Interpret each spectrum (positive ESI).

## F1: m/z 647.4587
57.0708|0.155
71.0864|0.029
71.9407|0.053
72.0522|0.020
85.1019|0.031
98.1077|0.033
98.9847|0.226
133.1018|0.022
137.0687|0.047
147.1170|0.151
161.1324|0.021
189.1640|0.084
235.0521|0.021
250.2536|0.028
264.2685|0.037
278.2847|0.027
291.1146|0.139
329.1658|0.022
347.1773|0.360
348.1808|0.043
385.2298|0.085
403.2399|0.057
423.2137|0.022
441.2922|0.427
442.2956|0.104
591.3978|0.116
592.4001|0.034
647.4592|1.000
Likely formula C42H63O3P ([M+H]+, ion C42H64O3P+). Eluted at 10.2 min.
Peaks:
  57.0708: C4H9+
  71.0864: C5H11+
  85.1019: C6H13+
  133.1018: C10H13+
  147.1170: C11H15+
  161.1324: C12H17+
  189.1640: C14H21+
  235.0521: C12H12O3P+
  291.1146: C16H20O3P+
  347.1773: C20H28O3P+
  403.2399: C24H36O3P+
  591.3978: C38H56O3P+ (loss of C4H8)
  647.4592: precursor
Possible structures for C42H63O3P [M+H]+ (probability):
  Irgafos 168, CC(C)(C)c1ccc(OP(Oc2ccc(C(C)(C)C)cc2C(C)(C)C)Oc2ccc(C(C)(C)C)cc2C(C)(C)C)c(C(C)(C)C)c1, p=0.30
  tris(3,5-ditert-butylphenyl) phosphite, CC(C)(C)c1cc(OP(Oc2cc(C(C)(C)C)cc(C(C)(C)C)c2)Oc2cc(C(C)(C)C)cc(C(C)(C)C)c2)cc(C(C)(C)C)c1, p=0.15
  tris(2,5-ditert-butylphenyl) phosphite, CC(C)(C)c1ccc(C(C)(C)C)c(OP(Oc2cc(C(C)(C)C)ccc2C(C)(C)C)Oc2cc(C(C)(C)C)ccc2C(C)(C)C)c1, p=0.03
  other, p=0.52

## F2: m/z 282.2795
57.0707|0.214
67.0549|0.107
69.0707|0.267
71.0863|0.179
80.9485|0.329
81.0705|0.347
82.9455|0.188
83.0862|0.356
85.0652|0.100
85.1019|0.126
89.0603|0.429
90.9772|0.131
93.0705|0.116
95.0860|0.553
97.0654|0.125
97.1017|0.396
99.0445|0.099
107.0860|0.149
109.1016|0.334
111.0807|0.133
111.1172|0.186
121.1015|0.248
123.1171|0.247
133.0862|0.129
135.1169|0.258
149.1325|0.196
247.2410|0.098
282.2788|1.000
Composition C18H36NO+; not identified further. Possibly formed in the source. Eluted at 18.6 min.
Peaks:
  57.0707: C4H9+
  67.0549: C5H7+
  69.0707: C5H9+
  71.0863: C5H11+
  81.0705: C6H9+
  83.0862: C6H11+
  85.0652: C5H9O+
  85.1019: C6H13+
  93.0705: C7H9+
  95.0860: C7H11+
  97.0654: C6H9O+
  97.1017: C7H13+
  107.0860: C8H11+
  109.1016: C8H13+
  111.0807: C7H11O+
  111.1172: C8H15+
  121.1015: C9H13+
  135.1169: C10H15+
  149.1325: C11H17+
  282.2788: precursor

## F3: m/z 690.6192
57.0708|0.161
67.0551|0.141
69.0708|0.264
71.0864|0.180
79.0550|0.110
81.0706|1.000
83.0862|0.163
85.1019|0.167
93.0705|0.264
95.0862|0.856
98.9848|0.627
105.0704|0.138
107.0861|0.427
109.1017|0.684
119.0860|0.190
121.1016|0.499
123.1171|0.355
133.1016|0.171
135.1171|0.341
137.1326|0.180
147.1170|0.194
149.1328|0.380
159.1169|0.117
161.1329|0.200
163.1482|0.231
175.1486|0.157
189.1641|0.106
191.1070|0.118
Level 4: C47H80NO2+. Eluted at 9.9 min.
Peaks:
  57.0708: C4H9+
  67.0551: C5H7+
  69.0708: C5H9+
  71.0864: C5H11+
  79.0550: C6H7+
  81.0706: C6H9+
  83.0862: C6H11+
  85.1019: C6H13+
  93.0705: C7H9+
  95.0862: C7H11+
  105.0704: C8H9+
  107.0861: C8H11+
  109.1017: C8H13+
  119.0860: C9H11+
  121.1016: C9H13+
  133.1016: C10H13+
  135.1171: C10H15+
  137.1326: C10H17+
  147.1170: C11H15+
  149.1328: C11H17+
  159.1169: C12H15+
  161.1329: C12H17+
  163.1482: C12H19+
  175.1486: C13H19+
  189.1641: C14H21+
  191.1070: C12H15O2+

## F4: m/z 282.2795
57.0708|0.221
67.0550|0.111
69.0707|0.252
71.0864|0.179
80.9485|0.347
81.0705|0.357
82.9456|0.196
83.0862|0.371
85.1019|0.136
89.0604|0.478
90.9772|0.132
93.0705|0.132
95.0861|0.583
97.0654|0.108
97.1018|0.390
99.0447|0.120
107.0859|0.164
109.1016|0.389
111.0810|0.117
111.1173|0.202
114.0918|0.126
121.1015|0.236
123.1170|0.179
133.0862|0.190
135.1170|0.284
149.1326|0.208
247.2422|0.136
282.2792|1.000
Composition C18H36NO+; not identified further. Possibly formed in the source. Eluted at 18.2 min.
Peaks:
  57.0708: C4H9+
  67.0550: C5H7+
  69.0707: C5H9+
  71.0864: C5H11+
  81.0705: C6H9+
  83.0862: C6H11+
  85.1019: C6H13+
  93.0705: C7H9+
  95.0861: C7H11+
  97.0654: C6H9O+
  97.1018: C7H13+
  107.0859: C8H11+
  109.1016: C8H13+
  111.0810: C7H11O+
  111.1173: C8H15+
  114.0918: C6H12NO+
  121.1015: C9H13+
  135.1170: C10H15+
  149.1326: C11H17+
  247.2422: C18H31+ (loss of H2O + NH3)
  282.2792: precursor

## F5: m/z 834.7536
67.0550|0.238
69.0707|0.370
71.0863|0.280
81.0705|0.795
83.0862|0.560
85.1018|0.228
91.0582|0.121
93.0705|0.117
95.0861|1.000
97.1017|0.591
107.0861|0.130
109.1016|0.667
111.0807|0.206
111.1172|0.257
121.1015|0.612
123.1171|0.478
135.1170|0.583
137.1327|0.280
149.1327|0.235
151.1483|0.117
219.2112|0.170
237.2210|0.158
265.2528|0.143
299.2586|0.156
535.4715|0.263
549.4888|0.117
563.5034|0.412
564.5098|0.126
Ion formula probably C52H100NO6+. Eluted at 11.2 min.
Peaks:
  67.0550: C5H7+
  69.0707: C5H9+
  71.0863: C5H11+
  81.0705: C6H9+
  83.0862: C6H11+
  85.1018: C6H13+
  93.0705: C7H9+
  95.0861: C7H11+
  97.1017: C7H13+
  107.0861: C8H11+
  109.1016: C8H13+
  111.0807: C7H11O+
  111.1172: C8H15+
  121.1015: C9H13+
  135.1170: C10H15+
  137.1327: C10H17+
  149.1327: C11H17+
  151.1483: C11H19+
  219.2112: C16H27+
  237.2210: C16H29O+
  265.2528: C18H33O+
  299.2586: C18H35O3+
  535.4715: C34H63O4+
  549.4888: C35H65O4+
  563.5034: C36H67O4+

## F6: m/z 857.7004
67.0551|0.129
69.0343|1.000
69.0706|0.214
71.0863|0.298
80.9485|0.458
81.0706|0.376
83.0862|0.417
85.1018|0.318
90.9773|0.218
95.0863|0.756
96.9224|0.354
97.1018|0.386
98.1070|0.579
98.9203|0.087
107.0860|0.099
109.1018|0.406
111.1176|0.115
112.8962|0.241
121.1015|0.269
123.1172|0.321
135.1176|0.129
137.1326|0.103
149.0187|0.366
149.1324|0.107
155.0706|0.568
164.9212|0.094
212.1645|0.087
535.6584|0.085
Ion formula probably C52H98KO6+. Eluted at 11.8 min.
Peaks:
  67.0551: C5H7+
  69.0343: C4H5O+
  69.0706: C5H9+
  71.0863: C5H11+
  81.0706: C6H9+
  83.0862: C6H11+
  85.1018: C6H13+
  95.0863: C7H11+
  97.1018: C7H13+
  107.0860: C8H11+
  109.1018: C8H13+
  111.1176: C8H15+
  121.1015: C9H13+
  135.1176: C10H15+
  137.1326: C10H17+
  149.1324: C11H17+
  155.0706: C8H11O3+

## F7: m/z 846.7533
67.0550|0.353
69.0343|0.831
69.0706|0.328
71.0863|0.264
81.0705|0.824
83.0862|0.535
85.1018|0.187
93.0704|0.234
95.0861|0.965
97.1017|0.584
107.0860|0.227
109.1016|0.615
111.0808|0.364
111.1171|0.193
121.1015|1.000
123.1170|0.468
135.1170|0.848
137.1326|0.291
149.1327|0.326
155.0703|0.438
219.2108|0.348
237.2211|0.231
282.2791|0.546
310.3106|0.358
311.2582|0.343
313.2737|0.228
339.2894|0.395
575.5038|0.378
Composition C53H100NO6+; not identified further. Eluted at 11.2 min.
Peaks:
  67.0550: C5H7+
  69.0343: C4H5O+
  69.0706: C5H9+
  71.0863: C5H11+
  81.0705: C6H9+
  83.0862: C6H11+
  85.1018: C6H13+
  93.0704: C7H9+
  95.0861: C7H11+
  97.1017: C7H13+
  107.0860: C8H11+
  109.1016: C8H13+
  111.0808: C7H11O+
  111.1171: C8H15+
  121.1015: C9H13+
  135.1170: C10H15+
  137.1326: C10H17+
  149.1327: C11H17+
  155.0703: C8H11O3+
  219.2108: C16H27+
  237.2211: C16H29O+
  282.2791: C18H36NO+
  310.3106: C20H40NO+
  311.2582: C19H35O3+
  313.2737: C19H37O3+
  339.2894: C21H39O3+
  575.5038: C37H67O4+

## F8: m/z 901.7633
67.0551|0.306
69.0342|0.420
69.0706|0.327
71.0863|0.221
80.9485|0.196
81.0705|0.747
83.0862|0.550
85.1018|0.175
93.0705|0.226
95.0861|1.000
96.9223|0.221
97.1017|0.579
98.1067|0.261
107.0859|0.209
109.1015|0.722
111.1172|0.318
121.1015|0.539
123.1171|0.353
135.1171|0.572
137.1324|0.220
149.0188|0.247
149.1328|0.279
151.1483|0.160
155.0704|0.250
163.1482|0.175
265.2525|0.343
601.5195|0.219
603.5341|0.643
Ion formula probably C55H106KO6+. Eluted at 13.1 min.
Peaks:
  67.0551: C5H7+
  69.0342: C4H5O+
  69.0706: C5H9+
  71.0863: C5H11+
  81.0705: C6H9+
  83.0862: C6H11+
  85.1018: C6H13+
  93.0705: C7H9+
  95.0861: C7H11+
  97.1017: C7H13+
  107.0859: C8H11+
  109.1015: C8H13+
  111.1172: C8H15+
  121.1015: C9H13+
  135.1171: C10H15+
  137.1324: C10H17+
  149.1328: C11H17+
  151.1483: C11H19+
  155.0704: C8H11O3+
  163.1482: C12H19+
  265.2525: C18H33O+
  603.5341: C39H71O4+

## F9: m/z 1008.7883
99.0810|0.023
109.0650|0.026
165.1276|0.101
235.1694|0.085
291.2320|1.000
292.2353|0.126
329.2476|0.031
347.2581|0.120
Not annotated. Eluted at 10.0 min.

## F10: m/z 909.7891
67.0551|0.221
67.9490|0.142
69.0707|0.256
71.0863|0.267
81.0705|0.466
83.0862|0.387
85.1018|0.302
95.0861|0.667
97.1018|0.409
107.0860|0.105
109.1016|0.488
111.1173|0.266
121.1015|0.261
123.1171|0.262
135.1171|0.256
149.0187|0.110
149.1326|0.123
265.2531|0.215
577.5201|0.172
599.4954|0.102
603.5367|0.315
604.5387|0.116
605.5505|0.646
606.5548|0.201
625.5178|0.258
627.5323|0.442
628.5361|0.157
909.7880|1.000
Ion formula probably C57H106NaO6+. Eluted at 12.4 min.
Peaks:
  67.0551: C5H7+
  69.0707: C5H9+
  71.0863: C5H11+
  81.0705: C6H9+
  83.0862: C6H11+
  85.1018: C6H13+
  95.0861: C7H11+
  97.1018: C7H13+
  107.0860: C8H11+
  109.1016: C8H13+
  111.1173: C8H15+
  121.1015: C9H13+
  135.1171: C10H15+
  149.1326: C11H17+
  265.2531: C18H33O+
  625.5178: C39H70NaO4+
  627.5323: C39H72NaO4+
  909.7880: precursor

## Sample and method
Source: Mus musculus
Mass spectrometer: Q Exactive Plus
Treatment: imidacloprid
Material: cells
Strain: Neuro-2a
Dataset: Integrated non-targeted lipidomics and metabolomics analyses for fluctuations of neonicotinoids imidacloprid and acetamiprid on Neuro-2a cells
